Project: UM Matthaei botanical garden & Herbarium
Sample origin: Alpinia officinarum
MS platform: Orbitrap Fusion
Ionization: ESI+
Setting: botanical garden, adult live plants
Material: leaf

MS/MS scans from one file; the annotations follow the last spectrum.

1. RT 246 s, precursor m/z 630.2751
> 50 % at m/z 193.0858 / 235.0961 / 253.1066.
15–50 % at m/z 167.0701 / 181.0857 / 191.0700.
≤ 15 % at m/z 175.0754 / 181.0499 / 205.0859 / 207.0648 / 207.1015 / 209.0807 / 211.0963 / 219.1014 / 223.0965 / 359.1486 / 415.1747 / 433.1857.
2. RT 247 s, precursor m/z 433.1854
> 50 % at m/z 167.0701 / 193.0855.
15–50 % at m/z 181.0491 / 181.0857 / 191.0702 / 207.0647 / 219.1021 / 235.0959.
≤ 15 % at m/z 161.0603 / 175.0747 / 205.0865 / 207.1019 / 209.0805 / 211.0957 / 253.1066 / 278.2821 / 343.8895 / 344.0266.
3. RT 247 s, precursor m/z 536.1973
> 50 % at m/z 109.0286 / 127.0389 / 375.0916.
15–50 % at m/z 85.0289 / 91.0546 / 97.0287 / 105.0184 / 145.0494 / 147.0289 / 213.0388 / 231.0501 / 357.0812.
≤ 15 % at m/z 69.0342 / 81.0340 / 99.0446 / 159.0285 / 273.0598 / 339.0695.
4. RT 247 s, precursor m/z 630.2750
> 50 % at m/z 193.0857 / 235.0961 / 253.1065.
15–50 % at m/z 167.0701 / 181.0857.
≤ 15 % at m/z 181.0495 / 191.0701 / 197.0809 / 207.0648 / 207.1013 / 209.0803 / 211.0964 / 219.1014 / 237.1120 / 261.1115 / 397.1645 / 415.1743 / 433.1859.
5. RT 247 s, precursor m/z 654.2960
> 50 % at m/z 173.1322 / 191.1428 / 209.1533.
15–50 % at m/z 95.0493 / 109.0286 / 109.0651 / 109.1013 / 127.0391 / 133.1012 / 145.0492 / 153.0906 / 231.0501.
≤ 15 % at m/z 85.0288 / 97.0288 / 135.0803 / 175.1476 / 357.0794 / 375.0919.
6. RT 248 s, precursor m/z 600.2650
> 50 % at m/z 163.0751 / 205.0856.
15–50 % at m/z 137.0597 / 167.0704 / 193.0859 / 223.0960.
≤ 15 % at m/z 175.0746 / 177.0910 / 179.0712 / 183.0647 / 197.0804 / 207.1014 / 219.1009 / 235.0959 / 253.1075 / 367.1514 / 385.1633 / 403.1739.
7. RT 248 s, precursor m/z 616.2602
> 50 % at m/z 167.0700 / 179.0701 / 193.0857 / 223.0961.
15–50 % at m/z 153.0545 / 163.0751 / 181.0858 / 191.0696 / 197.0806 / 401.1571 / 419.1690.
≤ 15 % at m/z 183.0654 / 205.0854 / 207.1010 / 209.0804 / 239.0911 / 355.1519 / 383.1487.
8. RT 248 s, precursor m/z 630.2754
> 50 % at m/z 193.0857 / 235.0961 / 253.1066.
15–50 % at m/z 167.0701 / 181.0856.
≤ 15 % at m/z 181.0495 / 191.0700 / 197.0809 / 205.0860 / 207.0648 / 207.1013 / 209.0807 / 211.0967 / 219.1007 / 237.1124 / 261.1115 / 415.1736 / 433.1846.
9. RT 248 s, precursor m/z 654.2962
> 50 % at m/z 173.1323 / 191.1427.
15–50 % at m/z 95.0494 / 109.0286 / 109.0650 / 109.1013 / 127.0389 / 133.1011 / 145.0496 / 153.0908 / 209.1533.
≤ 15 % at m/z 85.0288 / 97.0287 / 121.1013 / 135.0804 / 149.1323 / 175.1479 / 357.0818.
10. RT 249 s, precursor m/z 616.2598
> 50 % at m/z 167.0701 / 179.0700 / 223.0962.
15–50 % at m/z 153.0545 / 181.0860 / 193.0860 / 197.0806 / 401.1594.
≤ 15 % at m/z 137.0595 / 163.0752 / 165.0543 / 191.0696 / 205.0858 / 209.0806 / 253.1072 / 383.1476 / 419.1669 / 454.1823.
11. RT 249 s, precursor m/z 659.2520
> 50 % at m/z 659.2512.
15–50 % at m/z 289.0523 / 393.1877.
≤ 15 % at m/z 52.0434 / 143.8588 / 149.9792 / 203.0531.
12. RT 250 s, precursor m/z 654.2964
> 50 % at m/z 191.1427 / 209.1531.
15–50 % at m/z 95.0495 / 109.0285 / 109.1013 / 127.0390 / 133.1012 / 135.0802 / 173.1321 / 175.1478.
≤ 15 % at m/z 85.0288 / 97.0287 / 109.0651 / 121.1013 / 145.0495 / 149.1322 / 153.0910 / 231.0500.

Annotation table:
1 (630.2751): Ion C29H44NO14+, likely [M+NH4]+ of C29H40O14; structure open.
Peak formulas, by exact mass: 433.1857 C23H29O8+; 253.1066 C13H17O5+; 235.0961 C13H15O4+; 219.1014 C13H15O3+; 211.0963 C11H15O4+; 209.0807 C11H13O4+; 207.1015 C12H15O3+; 193.0858 C11H13O3+; 191.0700 C11H11O3+; 181.0857 C10H13O3+; 181.0499 C9H9O4+; 167.0701 C9H11O3+
2 (433.1854): The ion is C23H29O8+.
Peak formulas, by exact mass: 253.1066 C13H17O5+; 235.0959 C13H15O4+; 219.1021 C13H15O3+; 211.0957 C11H15O4+; 209.0805 C11H13O4+; 207.1019 C12H15O3+; 207.0647 C11H11O4+; 205.0865 C12H13O3+; 193.0855 C11H13O3+; 191.0702 C11H11O3+; 181.0857 C10H13O3+; 181.0491 C9H9O4+; 175.0747 C11H11O2+; 167.0701 C9H11O3+; 161.0603 C10H9O2+
Possible structures for C23H28O8 [M+H]+ (probability): 0.11 COc1cc(CCC2CC(=O)CC(c3cc(OC)c(O)c(OC)c3)O2)cc(OC)c1O (in silico); 0.89 other
3 (536.1973): Ion C22H34NO14+, likely [M+NH4]+ of C22H30O14; structure open.
Peak formulas, by exact mass: 375.0916 C15H19O11+; 357.0812 C15H17O10+; 273.0598 C11H13O8+; 231.0501 C9H11O7+; 213.0388 C9H9O6+; 159.0285 C6H7O5+; 147.0289 C5H7O5+; 145.0494 C6H9O4+; 127.0389 C6H7O3+; 109.0286 C6H5O2+; 105.0184 C3H5O4+; 99.0446 C5H7O2+; 97.0287 C5H5O2+; 91.0546 C7H7+; 85.0289 C4H5O2+; 81.0340 C5H5O+; 69.0342 C4H5O+
Possible structures for C22H30O14 [M+NH4]+ (probability): 0.18 O=C(O)CC(=O)OCC1OC(OCC2OC(OCc3ccccc3)C(O)C(O)C2O)C(O)C(O)C1O (in silico); 0.82 other
4 (630.2750): Ion C29H44NO14+, likely [M+NH4]+ of C29H40O14; structure open.
Peak formulas, by exact mass: 433.1859 C23H29O8+; 253.1065 C13H17O5+; 237.1120 C13H17O4+; 235.0961 C13H15O4+; 219.1014 C13H15O3+; 211.0964 C11H15O4+; 209.0803 C11H13O4+; 207.1013 C12H15O3+; 197.0809 C10H13O4+; 193.0857 C11H13O3+; 191.0701 C11H11O3+; 181.0857 C10H13O3+; 181.0495 C9H9O4+; 167.0701 C9H11O3+
5 (654.2960): Ion C28H48NO16+, likely [M+NH4]+ of C28H44O16; structure open.
Peak formulas, by exact mass: 375.0919 C15H19O11+; 231.0501 C9H11O7+; 209.1533 C13H21O2+; 191.1428 C13H19O+; 175.1476 C13H19+; 173.1322 C13H17+; 153.0906 C9H13O2+; 145.0492 C6H9O4+; 135.0803 C9H11O+; 133.1012 C10H13+; 127.0391 C6H7O3+; 109.1013 C8H13+; 109.0651 C7H9O+; 109.0286 C6H5O2+; 97.0288 C5H5O2+; 95.0493 C6H7O+; 85.0288 C4H5O2+
6 (600.2650): Ion C28H42NO13+, likely [M+NH4]+ of C28H38O13; structure open.
Peak formulas, by exact mass: 403.1739 C22H27O7+; 253.1075 C13H17O5+; 235.0959 C13H15O4+; 223.0960 C12H15O4+; 219.1009 C13H15O3+; 207.1014 C12H15O3+; 205.0856 C12H13O3+; 197.0804 C10H13O4+; 193.0859 C11H13O3+; 179.0712 C10H11O3+; 177.0910 C11H13O2+; 167.0704 C9H11O3+; 163.0751 C10H11O2+; 137.0597 C8H9O2+
7 (616.2602): Ion C28H42NO14+, likely [M+NH4]+ of C28H38O14; structure open.
Peak formulas, by exact mass: 419.1690 C22H27O8+; 239.0911 C12H15O5+; 223.0961 C12H15O4+; 209.0804 C11H13O4+; 207.1010 C12H15O3+; 205.0854 C12H13O3+; 197.0806 C10H13O4+; 193.0857 C11H13O3+; 191.0696 C11H11O3+; 183.0654 C9H11O4+; 181.0858 C10H13O3+; 179.0701 C10H11O3+; 167.0700 C9H11O3+; 163.0751 C10H11O2+; 153.0545 C8H9O3+
8 (630.2754): Ion C29H44NO14+, likely [M+NH4]+ of C29H40O14; structure open.
Peak formulas, by exact mass: 433.1846 C23H29O8+; 253.1066 C13H17O5+; 237.1124 C13H17O4+; 235.0961 C13H15O4+; 211.0967 C11H15O4+; 209.0807 C11H13O4+; 207.1013 C12H15O3+; 193.0857 C11H13O3+; 191.0700 C11H11O3+; 181.0856 C10H13O3+; 181.0495 C9H9O4+; 167.0701 C9H11O3+
9 (654.2962): Ion C28H48NO16+, likely [M+NH4]+ of C28H44O16; structure open.
Peak formulas, by exact mass: 357.0818 C15H17O10+; 209.1533 C13H21O2+; 191.1427 C13H19O+; 175.1479 C13H19+; 173.1323 C13H17+; 153.0908 C9H13O2+; 149.1323 C11H17+; 145.0496 C6H9O4+; 135.0804 C9H11O+; 133.1011 C10H13+; 127.0389 C6H7O3+; 121.1013 C9H13+; 109.1013 C8H13+; 109.0650 C7H9O+; 109.0286 C6H5O2+; 97.0287 C5H5O2+; 95.0494 C6H7O+; 85.0288 C4H5O2+
10 (616.2598): Ion C28H42NO14+, likely [M+NH4]+ of C28H38O14; structure open.
Peak formulas, by exact mass: 223.0962 C12H15O4+; 209.0806 C11H13O4+; 205.0858 C12H13O3+; 197.0806 C10H13O4+; 193.0860 C11H13O3+; 191.0696 C11H11O3+; 181.0860 C10H13O3+; 179.0700 C10H11O3+; 167.0701 C9H11O3+; 165.0543 C9H9O3+; 163.0752 C10H11O2+; 153.0545 C8H9O3+; 137.0595 C8H9O2+
11 (659.2520): Ion C28H44NaO16+, likely [M+Na]+ of C28H44O16; structure open.
Peak formulas, by exact mass: 659.2512 precursor; 393.1877 C19H30NaO7+; 289.0523 C9H14NaO9+; 203.0531 C6H12NaO6+
12 (654.2964): Ion C28H48NO16+, likely [M+NH4]+ of C28H44O16; structure open.
Peak formulas, by exact mass: 231.0500 C9H11O7+; 209.1531 C13H21O2+; 191.1427 C13H19O+; 175.1478 C13H19+; 173.1321 C13H17+; 153.0910 C9H13O2+; 149.1322 C11H17+; 145.0495 C6H9O4+; 135.0802 C9H11O+; 133.1012 C10H13+; 127.0390 C6H7O3+; 121.1013 C9H13+; 109.1013 C8H13+; 109.0651 C7H9O+; 109.0285 C6H5O2+; 97.0287 C5H5O2+; 95.0495 C6H7O+; 85.0288 C4H5O2+
